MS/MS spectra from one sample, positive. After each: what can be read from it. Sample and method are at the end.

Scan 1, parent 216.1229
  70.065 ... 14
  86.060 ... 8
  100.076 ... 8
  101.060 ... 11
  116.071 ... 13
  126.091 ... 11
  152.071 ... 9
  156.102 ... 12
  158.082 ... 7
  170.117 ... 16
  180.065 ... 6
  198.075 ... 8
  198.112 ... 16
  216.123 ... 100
Assigned ions: 198.112 C10H16NO3+, 170.117 C9H16NO2+. Composition C10H18NO4+; not identified further. Retention time: 0.3 min.

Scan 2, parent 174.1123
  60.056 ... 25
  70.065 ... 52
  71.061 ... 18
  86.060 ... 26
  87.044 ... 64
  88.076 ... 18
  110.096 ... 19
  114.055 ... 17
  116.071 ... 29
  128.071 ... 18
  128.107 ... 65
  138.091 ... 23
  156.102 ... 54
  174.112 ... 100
Main product ions: 156.102 C8H14NO2+, 128.107 C7H14NO+, 87.044 C4H7O2+, 70.065 C4H8N+. Composition C8H16NO3+; not identified further. Retention time: 0.3 min.

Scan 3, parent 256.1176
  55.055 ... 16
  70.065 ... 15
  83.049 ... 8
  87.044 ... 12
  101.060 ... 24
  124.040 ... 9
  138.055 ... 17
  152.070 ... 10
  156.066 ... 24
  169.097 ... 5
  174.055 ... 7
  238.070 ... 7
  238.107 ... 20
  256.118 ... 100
Assigned ions: 156.066 C7H10NO3+, 101.060 C5H9O2+. Likely formula C12H17NO5 ([M+H]+, ion C12H18NO5+). Retention time: 0.4 min.

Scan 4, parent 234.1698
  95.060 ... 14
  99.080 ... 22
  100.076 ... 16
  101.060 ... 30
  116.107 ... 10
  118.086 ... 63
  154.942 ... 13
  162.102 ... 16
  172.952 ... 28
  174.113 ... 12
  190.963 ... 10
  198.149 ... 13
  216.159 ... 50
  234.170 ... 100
Assigned ions: 216.159 C11H22NO3+, 118.086 C5H12NO2+. Likely formula C11H23NO4 ([M+H]+, ion C11H24NO4+). Retention time: 0.4 min.

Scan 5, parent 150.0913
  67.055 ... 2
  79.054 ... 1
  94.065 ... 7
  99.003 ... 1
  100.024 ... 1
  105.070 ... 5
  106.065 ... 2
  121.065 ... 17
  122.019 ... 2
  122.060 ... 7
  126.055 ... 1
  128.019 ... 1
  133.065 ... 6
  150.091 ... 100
Assigned ions: 133.065 C9H9O+, 122.060 C7H8NO+, 121.065 C8H9O+, 94.065 C6H8N+. Composition C9H12NO+; not identified further. Retention time: 0.4 min.

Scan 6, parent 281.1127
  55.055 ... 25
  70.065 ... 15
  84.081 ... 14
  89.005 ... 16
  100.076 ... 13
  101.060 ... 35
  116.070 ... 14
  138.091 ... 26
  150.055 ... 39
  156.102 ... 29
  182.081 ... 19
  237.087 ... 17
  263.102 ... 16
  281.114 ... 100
Main product ions: 182.081 C9H12NO3+, 156.102 C8H14NO2+, 150.055 C8H8NO2+, 138.091 C8H12NO+, 101.060 C5H9O2+, 55.055 C4H7+. Composition C13H17N2O5+; not identified further. Retention time: 0.4 min.

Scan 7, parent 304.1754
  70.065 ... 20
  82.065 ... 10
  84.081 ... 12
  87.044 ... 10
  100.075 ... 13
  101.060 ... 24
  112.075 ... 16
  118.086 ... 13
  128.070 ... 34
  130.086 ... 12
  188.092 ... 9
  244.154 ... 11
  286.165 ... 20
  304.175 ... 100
Assigned ions: 286.165 C14H24NO5+, 128.070 C6H10NO2+, 112.075 C6H10NO+, 101.060 C5H9O2+, 100.075 C5H10NO+, 70.065 C4H8N+. Composition C14H26NO6+; not identified further. Retention time: 0.4 min.

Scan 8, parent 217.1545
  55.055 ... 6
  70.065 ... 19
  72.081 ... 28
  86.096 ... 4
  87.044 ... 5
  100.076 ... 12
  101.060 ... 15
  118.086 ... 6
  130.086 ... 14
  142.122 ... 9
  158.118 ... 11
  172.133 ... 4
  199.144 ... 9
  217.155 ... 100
Composition C10H21N2O3+; not identified further. Retention time: 0.5 min.

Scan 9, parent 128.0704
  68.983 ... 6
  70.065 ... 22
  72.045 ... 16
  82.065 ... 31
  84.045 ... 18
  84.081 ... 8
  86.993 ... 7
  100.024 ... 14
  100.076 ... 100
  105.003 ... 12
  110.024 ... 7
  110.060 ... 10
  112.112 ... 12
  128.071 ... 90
Peaks explained: 100.076 C5H10NO+, 82.065 C5H8N+, 70.065 C4H8N+. Composition C6H10NO2+; not identified further. Retention time: 0.5 min.

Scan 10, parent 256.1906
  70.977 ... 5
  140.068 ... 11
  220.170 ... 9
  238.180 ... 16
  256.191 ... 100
Assigned ions: 238.180 C14H24NO2+, 220.170 C14H22NO+. Composition C14H26NO3+; not identified further. Retention time: 2.1 min.
Possible structures for C14H25NO3 [M+H]+ (probability): C=C(C)C1CCC(C)(O)C([N+]2([O-])CCOCC2)C1: 0.17 | 3-[(3S,4S)-3-hydroxy-4,5-dimethyl-2-oxohexyl]azepan-2-one, CC(C)C(C)C(O)C(=O)CC1CCCCNC1=O: 0.04 | other: 0.79

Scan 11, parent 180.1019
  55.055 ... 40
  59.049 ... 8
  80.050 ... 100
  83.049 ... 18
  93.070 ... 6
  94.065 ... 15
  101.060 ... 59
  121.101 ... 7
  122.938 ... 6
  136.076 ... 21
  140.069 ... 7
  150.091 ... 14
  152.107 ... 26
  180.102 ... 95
Fragments: 101.060 C5H9O2+, 80.050 C5H6N+, 55.055 C4H7+. Composition C10H14NO2+; not identified further. Retention time: 2.3 min.
Possible structures for C10H14NO2 [M]+ (probability): carboxybutylpyridinium, O=C(O)CCCC[n+]1ccccc1: 0.13 | other: 0.87

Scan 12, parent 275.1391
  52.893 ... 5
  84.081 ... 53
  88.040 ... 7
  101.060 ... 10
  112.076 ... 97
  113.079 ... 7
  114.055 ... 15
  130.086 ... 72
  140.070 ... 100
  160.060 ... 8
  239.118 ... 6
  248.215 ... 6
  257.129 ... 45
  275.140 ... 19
Assigned ions: 140.070 C7H10NO2+, 130.086 C6H12NO2+, 112.076 C6H10NO+, 84.081 C5H10N+. Likely formula C15H18N2O3 ([M+H]+, ion C15H19N2O3+). Retention time: 2.4 min.
Possible structures for C15H18N2O3 [M+H]+ (probability): O=C(O)CCCCNCC(=O)c1c[nH]c2ccccc12 (in silico): 0.10 | other: 0.90

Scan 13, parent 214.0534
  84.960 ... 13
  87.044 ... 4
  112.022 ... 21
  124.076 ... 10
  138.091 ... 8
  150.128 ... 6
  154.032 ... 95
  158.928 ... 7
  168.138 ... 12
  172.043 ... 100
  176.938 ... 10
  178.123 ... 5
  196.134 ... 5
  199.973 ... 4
Likely formula C9H11NO3S ([M+H]+, ion C9H12NO3S+). Retention time: 2.5 min.

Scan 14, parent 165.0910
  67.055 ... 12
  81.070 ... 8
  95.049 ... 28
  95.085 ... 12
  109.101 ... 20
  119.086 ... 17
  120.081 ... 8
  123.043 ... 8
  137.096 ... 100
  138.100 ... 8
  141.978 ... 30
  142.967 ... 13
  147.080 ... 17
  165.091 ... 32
Main product ions: 137.096 C9H13O+, 109.101 C8H13+, 95.049 C6H7O+. Composition C10H13O2+; not identified further. Retention time: 2.5 min.

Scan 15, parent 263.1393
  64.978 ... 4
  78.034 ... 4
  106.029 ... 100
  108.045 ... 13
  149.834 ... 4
Assigned ions: 108.045 C6H6NO+, 106.029 C6H4NO+, 78.034 C5H4N+. Likely formula C14H18N2O3 ([M+H]+, ion C14H19N2O3+). Retention time: 2.6 min.
Possible structures for C14H18N2O3 [M+H]+ (probability): 3-[1-(pyridine-3-carbonyl)piperidin-3-yl]propanoic acid, O=C(O)CCC1CCCN(C(=O)c2cccnc2)C1: 0.23 | 3-[1-(pyridine-3-carbonyl)piperidin-4-yl]propanoic acid, O=C(O)CCC1CCN(C(=O)c2cccnc2)CC1: 0.06 | other: 0.71

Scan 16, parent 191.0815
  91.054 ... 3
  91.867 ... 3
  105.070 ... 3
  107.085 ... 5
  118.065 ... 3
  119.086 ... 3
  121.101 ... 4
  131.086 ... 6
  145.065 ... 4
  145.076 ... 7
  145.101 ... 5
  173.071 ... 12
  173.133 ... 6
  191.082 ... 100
Fragment formulas: 173.071 C10H9N2O+, 145.076 C9H9N2+, 107.085 C8H11+, 105.070 C8H9+. Composition C10H11N2O2+; not identified further. Retention time: 2.8 min.

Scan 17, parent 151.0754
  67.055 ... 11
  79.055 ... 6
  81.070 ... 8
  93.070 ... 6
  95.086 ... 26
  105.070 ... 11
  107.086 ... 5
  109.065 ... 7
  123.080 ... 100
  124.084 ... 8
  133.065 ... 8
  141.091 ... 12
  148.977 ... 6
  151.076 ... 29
Assigned ions: 123.080 C8H11O+, 95.086 C7H11+, 67.055 C5H7+. Composition C9H11O2+; not identified further. Retention time: 2.8 min.

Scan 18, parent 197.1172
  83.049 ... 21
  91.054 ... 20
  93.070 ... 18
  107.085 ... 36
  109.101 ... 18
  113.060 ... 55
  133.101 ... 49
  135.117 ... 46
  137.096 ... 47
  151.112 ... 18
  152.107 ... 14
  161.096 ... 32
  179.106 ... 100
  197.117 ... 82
Main product ions: 179.106 C11H15O2+, 113.060 C6H9O2+. Likely formula C11H16O3 ([M+H]+, ion C11H17O3+). Retention time: 2.9 min.

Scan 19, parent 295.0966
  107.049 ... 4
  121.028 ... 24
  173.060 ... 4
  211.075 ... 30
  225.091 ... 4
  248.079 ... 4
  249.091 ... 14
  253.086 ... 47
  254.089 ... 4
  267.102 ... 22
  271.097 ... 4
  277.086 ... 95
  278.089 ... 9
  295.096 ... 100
Main product ions: 277.086 C18H13O3+, 253.086 C16H13O3+. Level 3: related to the [M+H]+ ion of Rabelomycin, CC1(O)CC(=O)c2c(cc(O)c3c2C(=O)c2cccc(O)c2C3=O)C1, with -CO2 (-43.9898 Da). Formula C18H14O4, [M+H]+. The scaffold is a hypothesis. Retention time: 3.1 min.

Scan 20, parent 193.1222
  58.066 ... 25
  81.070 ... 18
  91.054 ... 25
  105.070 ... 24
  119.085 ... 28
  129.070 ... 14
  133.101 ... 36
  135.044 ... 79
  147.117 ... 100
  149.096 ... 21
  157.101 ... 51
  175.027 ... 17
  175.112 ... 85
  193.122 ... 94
Main product ions: 175.112 C12H15O+, 147.117 C11H15+, 135.044 C8H7O2+. Composition C12H17O2+; not identified further. Retention time: 3.2 min.

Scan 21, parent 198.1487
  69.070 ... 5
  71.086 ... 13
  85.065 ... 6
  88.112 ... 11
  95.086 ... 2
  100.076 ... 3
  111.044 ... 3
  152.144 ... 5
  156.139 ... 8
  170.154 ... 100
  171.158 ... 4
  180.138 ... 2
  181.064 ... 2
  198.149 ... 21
Fragments: 170.154 C10H20NO+, 88.112 C5H14N+, 71.086 C5H11+. Composition C11H20NO2+; not identified further. Retention time: 3.3 min.

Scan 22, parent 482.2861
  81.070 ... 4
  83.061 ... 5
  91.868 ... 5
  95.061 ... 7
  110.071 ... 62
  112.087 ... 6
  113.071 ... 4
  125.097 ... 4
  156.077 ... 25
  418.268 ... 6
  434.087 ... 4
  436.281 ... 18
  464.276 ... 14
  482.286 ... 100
Assigned ions: 464.276 C24H38N3O6+, 436.281 C23H38N3O5+, 156.077 C6H10N3O2+, 112.087 C5H10N3+, 110.071 C5H8N3+, 95.061 C5H7N2+. Likely formula C24H39N3O7 ([M+H]+, ion C24H40N3O7+). Retention time: 3.4 min.

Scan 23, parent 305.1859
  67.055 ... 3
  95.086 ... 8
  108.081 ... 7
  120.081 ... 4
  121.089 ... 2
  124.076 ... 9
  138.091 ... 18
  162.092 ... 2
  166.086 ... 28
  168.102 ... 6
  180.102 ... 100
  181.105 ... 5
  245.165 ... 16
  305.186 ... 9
Assigned ions: 245.165 C15H21N2O+, 180.102 C10H14NO2+, 166.086 C9H12NO2+, 138.091 C8H12NO+, 124.076 C7H10NO+, 95.086 C7H11+. Composition C17H25N2O3+; not identified further. Retention time: 3.4 min.

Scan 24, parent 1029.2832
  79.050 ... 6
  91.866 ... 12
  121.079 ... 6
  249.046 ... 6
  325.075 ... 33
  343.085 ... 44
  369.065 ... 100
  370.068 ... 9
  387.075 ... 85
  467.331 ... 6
Unassigned. Retention time: 3.4 min.

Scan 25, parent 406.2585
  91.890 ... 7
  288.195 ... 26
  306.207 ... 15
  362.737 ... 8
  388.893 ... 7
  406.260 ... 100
Main product ions: 306.207 C18H28NO3+, 288.195 C18H26NO2+. Composition C23H36NO5+; not identified further. Retention time: 3.4 min.

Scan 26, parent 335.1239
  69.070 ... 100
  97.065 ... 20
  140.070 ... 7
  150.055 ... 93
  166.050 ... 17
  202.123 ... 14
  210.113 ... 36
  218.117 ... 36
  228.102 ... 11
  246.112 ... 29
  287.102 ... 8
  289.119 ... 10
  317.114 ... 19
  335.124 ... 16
Assigned ions: 246.112 C14H16NO3+, 218.117 C13H16NO2+, 210.113 C11H16NO3+, 150.055 C8H8NO2+, 97.065 C6H9O+, 69.070 C5H9+. Composition C16H19N2O6+; not identified further. Retention time: 3.5 min.

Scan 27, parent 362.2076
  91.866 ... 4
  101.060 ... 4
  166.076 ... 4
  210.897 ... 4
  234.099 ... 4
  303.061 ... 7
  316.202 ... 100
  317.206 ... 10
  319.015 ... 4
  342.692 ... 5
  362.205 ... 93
Composition C19H28N3O4+; not identified further. This ion alone may not settle the call. Retention time: 3.6 min.

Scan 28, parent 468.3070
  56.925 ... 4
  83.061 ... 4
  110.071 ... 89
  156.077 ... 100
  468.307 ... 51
Fragments: 156.077 C6H10N3O2+, 110.071 C5H8N3+, 83.061 C4H7N2+. Composition C24H42N3O6+; not identified further. Likely class: Carboxylic acids and derivatives. Retention time: 3.6 min.

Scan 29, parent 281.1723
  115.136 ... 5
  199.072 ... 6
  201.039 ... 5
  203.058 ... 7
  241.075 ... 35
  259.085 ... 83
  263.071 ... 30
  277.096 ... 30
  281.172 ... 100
Unassigned. Retention time: 3.7 min.

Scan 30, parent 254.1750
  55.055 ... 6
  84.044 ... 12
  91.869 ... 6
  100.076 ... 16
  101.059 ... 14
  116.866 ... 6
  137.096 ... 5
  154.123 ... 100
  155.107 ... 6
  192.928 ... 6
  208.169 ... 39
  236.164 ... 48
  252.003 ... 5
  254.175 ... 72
Fragments: 236.164 C14H22NO2+, 208.169 C13H22NO+, 154.123 C9H16NO+. Likely formula C14H23NO3 ([M+H]+, ion C14H24NO3+). Retention time: 3.8 min.

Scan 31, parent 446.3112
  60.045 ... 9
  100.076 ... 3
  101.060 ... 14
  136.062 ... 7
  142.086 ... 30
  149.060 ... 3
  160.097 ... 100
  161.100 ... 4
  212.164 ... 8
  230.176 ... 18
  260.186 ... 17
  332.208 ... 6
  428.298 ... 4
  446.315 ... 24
Ion formula probably C23H44NO7+. Retention time: 3.8 min.
Possible structures for C23H43NO7 [M+H]+ (probability): CCC1CCC(C)C(OC2C(C)CC(C)C(OC3OCC(C)(O)C(NC)C3O)C2O)O1: 0.33 | other: 0.67

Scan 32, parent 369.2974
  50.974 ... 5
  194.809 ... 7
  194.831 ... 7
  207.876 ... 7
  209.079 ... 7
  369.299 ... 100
No annotation. Retention time: 4.5 min.

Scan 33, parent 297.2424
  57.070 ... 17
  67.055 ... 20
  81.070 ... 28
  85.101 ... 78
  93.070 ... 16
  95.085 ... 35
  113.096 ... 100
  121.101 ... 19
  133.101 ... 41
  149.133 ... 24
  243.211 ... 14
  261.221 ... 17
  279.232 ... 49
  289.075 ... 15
Fragments: 279.232 C18H31O2+, 113.096 C7H13O+, 85.101 C6H13+. Composition C18H33O3+; not identified further. Likely class: Fatty Acyls. Retention time: 4.6 min.

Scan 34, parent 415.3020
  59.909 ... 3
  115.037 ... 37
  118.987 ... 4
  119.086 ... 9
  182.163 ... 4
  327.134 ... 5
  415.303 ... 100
No confident match or formula. Retention time: 6.3 min.

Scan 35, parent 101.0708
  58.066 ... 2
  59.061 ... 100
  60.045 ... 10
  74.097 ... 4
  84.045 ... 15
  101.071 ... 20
Fragment formulas: 84.045 C4H6NO+, 60.045 C2H6NO+, 59.061 C2H7N2+. Likely formula C4H8N2O ([M+H]+, ion C4H9N2O+). Retention time: 11.8 min.
Possible structures for C4H8N2O [M+H]+ (probability): N-(1-aminoethylidene)acetamide, CC(=O)N=C(C)N: 0.20 | N-(methyliminomethyl)acetamide, CN=CNC(C)=O: 0.05 | other: 0.75

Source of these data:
Species named by the depositors: Rhinoceros
Mass spectrometer: Q Exactive
Preparation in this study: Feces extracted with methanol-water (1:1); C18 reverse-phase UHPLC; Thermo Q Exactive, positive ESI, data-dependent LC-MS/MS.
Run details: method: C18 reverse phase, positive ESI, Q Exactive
Title: SD Zoo - Rhino fecal samples 2019
